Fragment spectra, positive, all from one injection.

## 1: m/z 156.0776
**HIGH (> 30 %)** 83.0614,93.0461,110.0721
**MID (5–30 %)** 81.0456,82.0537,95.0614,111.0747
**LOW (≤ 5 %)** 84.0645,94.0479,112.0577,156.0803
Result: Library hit: histidine; C6H9N3O2; [M+H]+; NC(Cc1cnc[nH]1)C(=O)O. Compound class: Carboxylic acids and derivatives. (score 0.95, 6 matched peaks). Eluted at 0.2 min.
Fragment ions: 81.0456: C4H5N2+; 83.0614: C4H7N2+; 93.0461: C5H5N2+; 95.0614: C5H7N2+; 110.0721: C5H8N3+ histidine immonium

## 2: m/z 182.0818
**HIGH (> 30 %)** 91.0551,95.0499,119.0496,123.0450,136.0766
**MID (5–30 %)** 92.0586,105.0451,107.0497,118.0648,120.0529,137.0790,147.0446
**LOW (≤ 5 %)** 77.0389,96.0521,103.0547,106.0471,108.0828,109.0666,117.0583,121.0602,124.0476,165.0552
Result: [M+H]+ of Tyrosine (C9H11NO3); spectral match. NC(Cc1ccc(O)cc1)C(=O)O. Compound class: Organic acids and derivatives / Carboxylic acids and derivatives. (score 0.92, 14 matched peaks). Eluted at 0.4 min.
Fragment ions: 77.0389: C6H5+ phenyl; 91.0551: C7H7+ benzyl/tropylium; 95.0499: C6H7O+; 103.0547: C8H7+; 107.0497: C7H7O+ hydroxybenzyl; 119.0496: C8H7O+; 123.0450: C7H7O2+; 136.0766: C8H10NO+ tyrosine immonium; 147.0446: C9H7O2+; 165.0552: C9H9O3+

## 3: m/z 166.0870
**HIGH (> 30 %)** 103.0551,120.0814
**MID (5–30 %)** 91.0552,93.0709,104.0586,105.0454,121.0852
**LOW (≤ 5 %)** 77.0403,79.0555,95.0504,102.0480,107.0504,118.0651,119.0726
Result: Phenylalanine, C9H11NO2, [M+H]+, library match (level 2). SMILES NC(Cc1ccccc1)C(=O)O. Compound class: Organic acids and derivatives > Carboxylic acids and derivatives. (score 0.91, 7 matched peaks). Eluted at 0.5 min.
Fragment ions: 79.0555: C6H7+; 91.0552: C7H7+ benzyl/tropylium; 93.0709: C7H9+; 95.0504: C6H7O+; 103.0551: C8H7+; 118.0651: C8H8N+; 120.0814: C8H10N+ phenylalanine immonium

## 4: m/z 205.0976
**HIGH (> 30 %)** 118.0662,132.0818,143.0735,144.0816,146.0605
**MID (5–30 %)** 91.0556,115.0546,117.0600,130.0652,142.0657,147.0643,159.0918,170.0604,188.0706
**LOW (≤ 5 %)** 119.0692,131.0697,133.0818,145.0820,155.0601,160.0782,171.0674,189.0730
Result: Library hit: Tryptophan; C11H12N2O2; [M+H]+; NC(Cc1c[nH]c2ccccc12)C(=O)O. Compound class: Organoheterocyclic compounds / Indoles and derivatives. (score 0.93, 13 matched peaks). Eluted at 1.0 min.
Fragment ions: 91.0556: C7H7+; 115.0546: C9H7+; 118.0662: C8H8N+; 130.0652: C9H8N+ indolylmethyl (quinolinium); 132.0818: C9H10N+; 142.0657: C10H8N+; 143.0735: C10H9N+•; 144.0816: C10H10N+; 146.0605: C9H8NO+; 159.0918: C10H11N2+ tryptophan immonium; 170.0604: C11H8NO+

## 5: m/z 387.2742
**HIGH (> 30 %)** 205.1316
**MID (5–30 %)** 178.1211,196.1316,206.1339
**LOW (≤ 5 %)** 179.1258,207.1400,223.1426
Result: Ion formula C20H36N4NaO2+; adduct and structure open. Eluted at 4.1 min.
Fragment ions: 178.1211: C9H17NNaO+; 196.1316: C9H19NNaO2+; 205.1316: C10H18N2NaO+

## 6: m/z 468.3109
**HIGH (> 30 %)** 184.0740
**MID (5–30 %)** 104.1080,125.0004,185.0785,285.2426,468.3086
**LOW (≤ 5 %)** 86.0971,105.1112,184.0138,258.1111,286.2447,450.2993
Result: Fragments are those of a lysophosphatidylcholine. Mass fits LPC 14:0, C22H46NO7P, as [M+H]+. Eluted at 6.4 min.
Fragment ions: 86.0971: C5H12N+; 104.1080: C5H14NO+; 125.0004: C2H6O4P+; 184.0740: C5H15NO4P+; 258.1111: C8H21NO6P+; 450.2993: C22H45NO6P+; 468.3086: C22H47NO7P+ (precursor)

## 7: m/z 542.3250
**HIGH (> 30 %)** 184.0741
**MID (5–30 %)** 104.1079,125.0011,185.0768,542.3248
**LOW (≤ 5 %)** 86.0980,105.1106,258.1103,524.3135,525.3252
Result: LPC 20:5, C28H48NO7P, [M+H]+; lysophosphatidylcholine by its class-specific fragments. Eluted at 6.5 min.
Fragment ions: 104.1079: C5H14NO+; 125.0011: C2H6O4P+; 184.0741: C5H15NO4P+; 542.3248: C28H49NO7P+ (precursor)

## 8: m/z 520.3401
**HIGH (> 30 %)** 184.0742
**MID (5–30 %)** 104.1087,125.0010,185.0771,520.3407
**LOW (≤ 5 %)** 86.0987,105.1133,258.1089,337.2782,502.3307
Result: Fragments are those of a lysophosphatidylcholine. Mass fits LPC 18:2, C26H50NO7P, as [M+H]+. Eluted at 6.8 min.
Fragment ions: 125.0010: C2H6O4P+; 184.0742: C5H15NO4P+; 520.3407: C26H51NO7P+ (precursor)

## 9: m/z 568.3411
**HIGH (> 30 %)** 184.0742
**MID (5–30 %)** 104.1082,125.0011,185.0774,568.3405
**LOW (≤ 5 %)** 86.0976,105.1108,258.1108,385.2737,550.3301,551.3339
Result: Lipid: LPC 22:6 (C30H50NO7P, [M+H]+). Eluted at 6.8 min.
Fragment ions: 86.0976: C5H12N+; 104.1082: C5H14NO+; 125.0011: C2H6O4P+; 184.0742: C5H15NO4P+; 550.3301: C30H49NO6P+; 568.3405: C30H51NO7P+ (precursor)

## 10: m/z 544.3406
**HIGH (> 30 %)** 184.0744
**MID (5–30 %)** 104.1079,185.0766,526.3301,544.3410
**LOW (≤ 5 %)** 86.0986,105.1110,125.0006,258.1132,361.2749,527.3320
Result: lysophosphatidylcholine; LPC 20:4; C28H50NO7P; [M+H]+. Eluted at 6.8 min.
Fragment ions: 104.1079: C5H14NO+; 125.0006: C2H6O4P+; 184.0744: C5H15NO4P+; 526.3301: C28H49NO6P+; 544.3410: C28H51NO7P+ (precursor)

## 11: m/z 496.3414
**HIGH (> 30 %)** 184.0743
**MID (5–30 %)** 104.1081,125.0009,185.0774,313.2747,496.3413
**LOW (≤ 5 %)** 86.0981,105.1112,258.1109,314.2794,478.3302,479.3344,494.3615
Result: Fragments are those of a lysophosphatidylcholine. Mass fits LPC 16:0, C24H50NO7P, as [M+H]+. Eluted at 7.0 min.
Fragment ions: 104.1081: C5H14NO+; 125.0009: C2H6O4P+; 184.0743: C5H15NO4P+; 313.2747: C19H37O3+; 478.3302: C24H49NO6P+; 496.3413: C24H51NO7P+ (precursor)

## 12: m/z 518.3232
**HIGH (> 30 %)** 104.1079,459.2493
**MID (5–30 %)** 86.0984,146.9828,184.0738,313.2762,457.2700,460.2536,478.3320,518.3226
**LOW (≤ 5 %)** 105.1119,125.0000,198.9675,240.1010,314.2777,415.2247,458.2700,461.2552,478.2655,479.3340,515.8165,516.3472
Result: Level 3: C24H50NO7P | [M+Na]+ | LPC 16:0 or isomer. Belongs to lysophosphatidylcholine. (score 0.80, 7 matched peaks). Eluted at 7.0 min.
Fragment ions: 104.1079: C5H14NO+; 146.9828: C2H5NaO4P+; 313.2762: C19H37O3+; 415.2247: C19H37NaO6P+; 459.2493: C21H41NaO7P+; 518.3226: C24H50NNaO7P+ (precursor)

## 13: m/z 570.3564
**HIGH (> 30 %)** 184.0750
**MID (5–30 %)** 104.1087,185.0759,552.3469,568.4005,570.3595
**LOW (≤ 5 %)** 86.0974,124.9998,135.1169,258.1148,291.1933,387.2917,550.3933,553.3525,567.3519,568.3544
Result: [M+H]+ of LPC 22:5, C30H52NO7P (rule-based lipid annotation). Eluted at 7.1 min.
Fragment ions: 184.0750: C5H15NO4P+; 258.1148: C15H16NO3+; 552.3469: C30H51NO6P+; 570.3595: C30H53NO7P+ (precursor)

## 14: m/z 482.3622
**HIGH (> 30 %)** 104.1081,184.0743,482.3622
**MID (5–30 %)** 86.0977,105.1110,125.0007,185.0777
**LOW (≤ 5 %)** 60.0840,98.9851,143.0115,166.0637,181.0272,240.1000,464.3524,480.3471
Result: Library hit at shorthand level: LPC O-16:0 | C24H52NO6P | [M+H]+. Belongs to ether lysophosphatidylcholine. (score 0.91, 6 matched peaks). Eluted at 7.2 min.
Fragment ions: 86.0977: C5H12N+; 98.9851: H4O4P+; 104.1081: C5H14NO+; 125.0007: C2H6O4P+; 166.0637: C5H13NO3P+; 184.0743: C5H15NO4P+; 482.3622: C24H53NO6P+ (precursor)

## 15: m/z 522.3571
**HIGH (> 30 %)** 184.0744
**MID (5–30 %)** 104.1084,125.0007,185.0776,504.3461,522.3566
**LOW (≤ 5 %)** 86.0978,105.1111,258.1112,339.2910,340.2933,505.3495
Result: [M+H]+ of LPC 18:1, C26H52NO7P (rule-based lipid annotation). Eluted at 7.2 min.
Fragment ions: 104.1084: C5H14NO+; 125.0007: C2H6O4P+; 184.0744: C5H15NO4P+; 339.2910: C21H39O3+; 504.3461: C26H51NO6P+; 522.3566: C26H53NO7P+ (precursor)

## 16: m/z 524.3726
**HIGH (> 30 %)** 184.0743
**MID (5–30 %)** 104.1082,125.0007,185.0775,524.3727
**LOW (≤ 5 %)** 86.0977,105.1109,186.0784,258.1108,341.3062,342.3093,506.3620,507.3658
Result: Lipid: LPC 18:0 (C26H54NO7P, [M+H]+). Eluted at 7.7 min.
Fragment ions: 104.1082: C5H14NO+; 125.0007: C2H6O4P+; 184.0743: C5H15NO4P+; 341.3062: C21H41O3+; 506.3620: C26H53NO6P+; 524.3727: C26H55NO7P+ (precursor)

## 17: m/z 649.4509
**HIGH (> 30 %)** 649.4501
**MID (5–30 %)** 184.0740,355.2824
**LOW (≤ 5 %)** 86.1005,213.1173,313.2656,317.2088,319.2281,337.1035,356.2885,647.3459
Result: No annotation. Eluted at 7.8 min.

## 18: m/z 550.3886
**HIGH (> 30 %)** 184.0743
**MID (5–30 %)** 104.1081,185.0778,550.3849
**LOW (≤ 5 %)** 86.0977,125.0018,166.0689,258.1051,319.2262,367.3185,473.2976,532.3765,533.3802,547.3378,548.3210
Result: Level 3: LPC 20:1 | C28H56NO7P | [M+H]+. The chain is known only by its carbons and double bonds. Eluted at 7.8 min.
Fragment ions: 86.0977: C5H12N+; 104.1081: C5H14NO+; 184.0743: C5H15NO4P+; 550.3849: C28H57NO7P+ (precursor)

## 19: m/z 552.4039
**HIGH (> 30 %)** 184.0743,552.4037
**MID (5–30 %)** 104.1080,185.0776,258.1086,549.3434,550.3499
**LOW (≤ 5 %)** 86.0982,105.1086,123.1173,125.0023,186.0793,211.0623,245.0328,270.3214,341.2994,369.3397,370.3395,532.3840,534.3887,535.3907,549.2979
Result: Level 3: LPC 20:0 | C28H58NO7P | [M+H]+. Branching and the place of the chain on the backbone are not determined. Eluted at 7.9 min.
Fragment ions: 104.1080: C5H14NO+; 184.0743: C5H15NO4P+; 369.3397: C23H45O3+; 552.4037: C28H59NO7P+ (precursor)

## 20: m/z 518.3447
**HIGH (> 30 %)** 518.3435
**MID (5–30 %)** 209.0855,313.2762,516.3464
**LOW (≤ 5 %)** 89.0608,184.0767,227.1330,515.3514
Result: Unassigned. Eluted at 9.0 min.

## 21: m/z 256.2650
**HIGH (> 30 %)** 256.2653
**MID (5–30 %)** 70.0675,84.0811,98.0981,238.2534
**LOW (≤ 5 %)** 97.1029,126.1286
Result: Likely formula C16H33NO ([M+H]+, ion C16H34NO+). Eluted at 9.3 min.
Fragment ions: 84.0811: C5H10N+; 126.1286: C8H16N+; 238.2534: C16H32N+; 256.2653: C16H34NO+ (precursor)

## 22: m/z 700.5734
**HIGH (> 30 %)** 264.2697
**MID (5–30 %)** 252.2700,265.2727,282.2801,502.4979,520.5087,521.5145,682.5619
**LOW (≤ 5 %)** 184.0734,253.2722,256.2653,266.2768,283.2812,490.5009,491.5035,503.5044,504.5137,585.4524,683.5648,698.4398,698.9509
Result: Level 3: HexCer 18:1;O2/16:0 | C40H77NO8 | [M+H]+. Eluted at 10.5 min.
Fragment ions: 252.2700: C17H34N+; 264.2697: C18H34N+; 282.2801: C18H36NO+

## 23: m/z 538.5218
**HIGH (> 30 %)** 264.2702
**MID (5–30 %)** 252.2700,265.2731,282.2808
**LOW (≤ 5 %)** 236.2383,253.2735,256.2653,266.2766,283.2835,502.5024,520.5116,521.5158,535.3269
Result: Cer 18:1;O2/16:0, C34H67NO3, [M+H]+; ceramide by its class-specific fragments. Double-bond positions are not determined. Eluted at 11.4 min.
Fragment ions: 252.2700: C17H34N+; 264.2702: C18H34N+; 282.2808: C18H36NO+

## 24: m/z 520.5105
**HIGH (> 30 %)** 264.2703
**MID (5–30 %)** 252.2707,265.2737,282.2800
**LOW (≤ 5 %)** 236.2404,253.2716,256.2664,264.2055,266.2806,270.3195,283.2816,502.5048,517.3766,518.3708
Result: Cer 18:1;O2/16:0, C34H67NO3, [M+H-H2O]+; ceramide by its class-specific fragments. Eluted at 11.4 min.
Fragment ions: 252.2707: C17H34N+; 264.2703: C18H34N+; 282.2800: C18H36NO+

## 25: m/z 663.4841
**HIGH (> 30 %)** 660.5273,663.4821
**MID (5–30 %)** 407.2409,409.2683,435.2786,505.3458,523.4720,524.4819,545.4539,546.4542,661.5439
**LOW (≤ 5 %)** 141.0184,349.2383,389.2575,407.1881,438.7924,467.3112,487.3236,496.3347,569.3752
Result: No confident match or formula. Eluted at 11.6 min.

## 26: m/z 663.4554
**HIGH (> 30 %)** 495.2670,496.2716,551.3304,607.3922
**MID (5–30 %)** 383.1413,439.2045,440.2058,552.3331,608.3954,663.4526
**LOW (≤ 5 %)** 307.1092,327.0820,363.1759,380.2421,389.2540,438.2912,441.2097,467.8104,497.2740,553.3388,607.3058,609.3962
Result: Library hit: Tris(2,4-di-tert-butylphenyl)phosphate; C42H63O4P; [M+H]+; CC(C)(C)c1ccc(OP(=O)(Oc2ccc(C(C)(C)C)cc2C(C)(C)C)Oc2ccc(C(C)(C)C)cc2C(C)(C)C)c(C(C)(C)C)c1. Belongs to Organic acids and derivatives > Organic phosphoric acids and derivatives. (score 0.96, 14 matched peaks). Eluted at 11.8 min.
Fragment ions: 383.1413: C22H24O4P+; 439.2045: C26H32O4P+; 495.2670: C30H40O4P+; 551.3304: C34H48O4P+; 607.3922: C38H56O4P+; 663.4526: C42H64O4P+ (precursor)

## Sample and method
Source given for the study: food metagenome
Instrument: maXis
Extract: ethanol-water
Material: food
Method: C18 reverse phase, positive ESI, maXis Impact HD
Title: GFOP - Food - Plate1-26;28
Tags: Food, Global FoodOmics, GFOP, Beverage
